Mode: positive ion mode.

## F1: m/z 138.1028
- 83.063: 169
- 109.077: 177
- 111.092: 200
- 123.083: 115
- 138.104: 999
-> Likely formula C7H11N3 ([M+H]+, ion C7H12N3+). Eluted at 500 s.
Possible structures for C7H11N3 [M+H]+ (probability): 2,4-diethyl-1,3,5-triazine, CCc1ncnc(CC)n1: 37%; 1,6-diazabicyclo[3.2.1]octane-2-carbonitrile, N#CC1CCC2CN1CN2: 8%; 2-ethyl-3-methyl-1,3,5-triazepine, CCC1=NC=CN=CN1C: 6%; 2-ethyl-N-methylpyrimidin-5-amine, CCc1ncc(NC)cn1: 3%; something else: 46%
Annotated peaks: 109.077 = C6H9N2+; 111.092 = C6H11N2+

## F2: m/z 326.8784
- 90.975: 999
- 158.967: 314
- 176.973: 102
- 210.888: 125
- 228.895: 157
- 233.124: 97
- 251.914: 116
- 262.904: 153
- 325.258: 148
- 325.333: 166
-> Unknown. Eluted at 558 s.

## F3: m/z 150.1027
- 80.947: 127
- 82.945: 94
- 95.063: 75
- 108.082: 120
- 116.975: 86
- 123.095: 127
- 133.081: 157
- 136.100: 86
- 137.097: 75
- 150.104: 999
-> Unassigned. Eluted at 561 s.

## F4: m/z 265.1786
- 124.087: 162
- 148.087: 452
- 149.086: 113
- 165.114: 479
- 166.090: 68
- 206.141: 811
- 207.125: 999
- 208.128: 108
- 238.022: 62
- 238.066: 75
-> Not annotated. Eluted at 602 s.

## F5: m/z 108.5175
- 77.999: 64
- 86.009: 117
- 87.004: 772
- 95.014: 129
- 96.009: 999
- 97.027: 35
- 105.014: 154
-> No confident match or formula. Eluted at 609 s.

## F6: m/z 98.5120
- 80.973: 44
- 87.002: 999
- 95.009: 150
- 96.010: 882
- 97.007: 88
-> No confident match or formula. Eluted at 640 s.

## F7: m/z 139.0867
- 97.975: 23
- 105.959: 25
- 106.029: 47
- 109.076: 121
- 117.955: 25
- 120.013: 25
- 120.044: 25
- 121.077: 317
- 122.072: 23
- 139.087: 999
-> Likely formula C7H10N2O ([M+H]+, ion C7H11N2O+). Eluted at 670 s.
Possible structures for C7H10N2O [M+H]+ (probability): (5-ethenyl-1-methylimidazol-2-yl)methanol, C=Cc1cnc(CO)n1C: 14%; [2-(methylamino)-3-pyridinyl]methanol, CNc1ncccc1CO: 11%; 3-(1-methylimidazol-2-yl)prop-2-en-1-ol, Cn1ccnc1C=CCO: 8%; something else: 67%
Annotated peaks: 109.076 = C6H9N2+; 121.077 = C7H9N2+; 139.087 = C7H11N2O+ (precursor)

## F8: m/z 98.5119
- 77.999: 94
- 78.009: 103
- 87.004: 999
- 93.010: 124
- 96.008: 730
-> Unknown. Eluted at 683 s.

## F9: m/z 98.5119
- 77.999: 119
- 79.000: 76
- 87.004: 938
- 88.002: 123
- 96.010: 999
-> Unknown. Eluted at 691 s.

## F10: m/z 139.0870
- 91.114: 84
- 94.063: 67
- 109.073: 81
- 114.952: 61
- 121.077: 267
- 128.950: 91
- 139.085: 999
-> No confident match or formula. Eluted at 693 s.

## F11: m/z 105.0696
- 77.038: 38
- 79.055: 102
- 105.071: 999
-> The ion is C8H9+. Eluted at 699 s.
Possible structures for C8H10O [M+H-H2O]+ (probability): 1-Phenylethanol, CC(O)c1ccccc1: 14%; 3-methylbenzyl alcohol, Cc1cccc(CO)c1: 6%; 4-Methylbenzyl alcohol, Cc1ccc(CO)cc1: 4%; something else: 76%
Annotated peaks: 77.038 = C6H5+; 79.055 = C6H7+; 105.071 = C8H9+ (precursor)

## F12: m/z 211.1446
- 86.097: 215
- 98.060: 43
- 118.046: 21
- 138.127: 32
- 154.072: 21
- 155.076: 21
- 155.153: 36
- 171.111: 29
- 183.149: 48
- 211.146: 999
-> The ion is C11H19N2O2+. Likely class: Carboxylic acids and derivatives. Eluted at 750 s.
Possible structures for C11H18N2O2 [M+H]+ (probability): Cyclo(proline-leucine), CC(C)CC1NC(=O)C2CCCN2C1=O: 8%; CCCCC1NC(=O)C2CCCN2C1=O: 3%; something else: 89%
Annotated peaks: 86.097 = C5H12N+; 98.060 = C5H8NO+; 138.127 = C9H16N+; 155.153 = C9H19N2+; 183.149 = C10H19N2O+; 211.146 = C11H19N2O2+ (precursor)

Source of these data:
Organism listed for the study: Escherichia coli
Mass spectrometer: maXis 4G
Sample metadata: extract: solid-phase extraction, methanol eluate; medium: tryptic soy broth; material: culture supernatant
Study: AMG Bloom Attack
Keywords: bacteria, cultures, bloom
